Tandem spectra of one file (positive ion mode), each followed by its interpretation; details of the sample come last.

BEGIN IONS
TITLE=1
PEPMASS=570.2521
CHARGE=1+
125.057 4
144.066 4
189.093 4
216.079 4
219.096 6
239.126 5 C13H19O4+
249.111 100 C14H17O4+
250.113 13
251.118 5
267.085 4 C13H15O6+
291.037 4
295.135 6
301.131 4
309.130 4
316.078 4
330.127 4
337.098 7
337.133 4
402.173 4
447.211 4
496.171 6
519.020 5
END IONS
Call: Likely formula C27H36O12 ([M+NH4]+, ion C27H40NO12+). Likely class: Lignan glycosides. Confidence 0.92. Eluted at 214 s.
Candidates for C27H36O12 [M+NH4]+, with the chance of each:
Lyoniside, COc1cc(C2c3c(cc(OC)c(O)c3OC)CC(CO)C2COC2OCC(O)C(O)C2O)cc(OC)c1O: 0.18
COc1cc(C2c3c(cc(OC)c(O)c3OC)CC(CO)C2COC2OC(CO)C(O)C(O)C2O)ccc1O: 0.05
COc1cc(C2c3c(cc(OC)c(OC4OCC(O)C(O)C4O)c3OC)CC(CO)C2CO)cc(OC)c1O: 0.04
not listed: 0.73

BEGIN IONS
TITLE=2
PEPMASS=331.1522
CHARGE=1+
105.034 99 C7H5O+
127.006 5
128.986 4
133.066 5
137.061 9
149.059 100 C9H9O2+ (C10H14O3 lost)
149.141 4
150.063 13
161.060 11 C10H9O2+ (C9H14O3 lost)
167.071 8
185.048 9
193.060 8
205.077 5
219.056 5
223.072 6
225.092 5
229.071 13
240.075 6
241.087 5
250.059 6
253.086 5 C16H13O3+ (C3H10O2 lost)
269.080 6 C16H13O4+ (C3H10O lost)
END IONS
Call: Likely formula C19H22O5 ([M+H]+, ion C19H23O5+). Likely class: Benzene and substituted derivatives. Confidence 0.95. Eluted at 219 s.
Candidates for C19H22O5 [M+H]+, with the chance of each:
2-[2-(2-phenoxyethoxy)ethoxy]ethyl benzoate, O=C(OCCOCCOCCOc1ccccc1)c1ccccc1: 0.38
not listed: 0.62

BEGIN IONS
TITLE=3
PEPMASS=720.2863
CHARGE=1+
117.070 3
163.072 3
181.049 100 C9H9O4+
182.054 10
183.060 3
199.061 11 C9H11O5+
285.113 4
287.129 6
313.146 9
325.094 9
325.139 3
331.152 8 C19H23O5+
332.149 5 C18H22NO5+
337.101 4
343.101 16 C15H19O9+
344.120 3
365.132 3
379.206 3
382.133 3
383.145 3
435.180 3
445.228 3
END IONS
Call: Likely formula C35H42O15 ([M+NH4]+, ion C35H46NO15+). Likely class: Tannins. Confidence 0.94. Eluted at 258 s.
Candidates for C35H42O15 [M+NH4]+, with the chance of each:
COc1cc(C2Oc3c(OC)cc(CCCO)cc3C2COC2OC(COC(=O)c3cc(OC)c(O)c(OC)c3)C(O)C(O)C2O)ccc1O (in silico): 0.15
COc1cc(C2Oc3c(OC)cc(CCCO)cc3C2CO)ccc1OC1OC(COC(=O)c2cc(OC)c(O)c(OC)c2)C(O)C(O)C1O (in silico): 0.06
not listed: 0.79

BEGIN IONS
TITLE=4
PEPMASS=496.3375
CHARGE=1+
89.060 3
104.106 18 C5H14NO+
125.001 9
135.084 3
149.025 4
149.097 3
168.111 4
184.073 100 C5H15NO4P+
185.071 4
190.960 3
191.158 3
252.143 3
261.109 5 C8H22O7P+
267.121 4
313.271 5 C19H37O3+ (C5H14NO4P lost)
352.120 4
363.175 3
395.121 3
403.202 3
451.229 3
478.331 4
496.341 16 C24H51NO7P+ (precursor)
END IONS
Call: [M+H]+ of LPC 16:0, C24H50NO7P (rule-based lipid annotation). The spectrum gives chain length, not branching or attachment site. Eluted at 405 s.

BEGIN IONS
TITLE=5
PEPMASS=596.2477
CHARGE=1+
105.033 25 C7H5O+
106.037 3
133.086 3
149.059 100 C9H9O2+
150.064 8
163.075 73 C10H11O2+
164.079 8
177.109 3
183.206 2
193.085 10 C11H13O3+
194.088 2
381.089 3
399.138 3
END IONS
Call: Likely formula C32H34O10 ([M+NH4]+, ion C32H38NO10+). Confidence 0.90. Eluted at 451 s.

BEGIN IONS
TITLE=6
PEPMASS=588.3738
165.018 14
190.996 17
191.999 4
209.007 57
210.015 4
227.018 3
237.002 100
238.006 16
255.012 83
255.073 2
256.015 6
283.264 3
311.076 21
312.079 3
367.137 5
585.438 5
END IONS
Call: No confident match or formula. Eluted at 543 s.

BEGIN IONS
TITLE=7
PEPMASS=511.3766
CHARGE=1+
109.101 23 C8H13+
119.086 27 C9H11+
121.101 25 C9H13+
123.085 12
133.103 20
135.116 18 C10H15+
147.116 44 C11H15+
161.134 12
175.149 50
176.153 12
185.133 16
187.147 27 C14H19+
189.164 36 C14H21+
191.175 12
201.160 30
203.180 100 C15H23+
215.175 16
233.157 12
241.197 13
391.333 19 C29H43+ (C4H8O4 lost)
475.313 13
509.380 15
END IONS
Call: The ion is C33H51O4+. Likely class: Prenol lipids. Confidence 1.00. Eluted at 558 s.

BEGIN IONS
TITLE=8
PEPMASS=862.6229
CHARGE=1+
227.128 5
252.266 4
264.269 61 C18H34N+
265.272 22
282.279 13 C18H36NO+
293.211 4
365.137 11
490.502 5
502.498 25 C34H64NO+
503.502 7
504.507 7
517.384 6
518.378 7
519.401 7
520.507 100 C34H66NO2+
521.405 4
521.513 35
522.511 8
682.565 4
844.614 19 C46H86NO12+ (H2O lost)
845.611 14
846.611 5
END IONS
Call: [M+H]+ of Hex2Cer 18:1;O2/16:0, C46H87NO13; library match, given at the level the spectrum supports. (dihexosylceramide). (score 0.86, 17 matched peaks). Eluted at 620 s.

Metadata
Organism or sample type: Homo sapiens
Mass spectrometer: maXis
Study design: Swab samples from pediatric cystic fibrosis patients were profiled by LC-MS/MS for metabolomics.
Method: maXis LC-MS/MS
Clinical group: pediatric cystic fibrosis
Title: Pediatric CF samples
Accession: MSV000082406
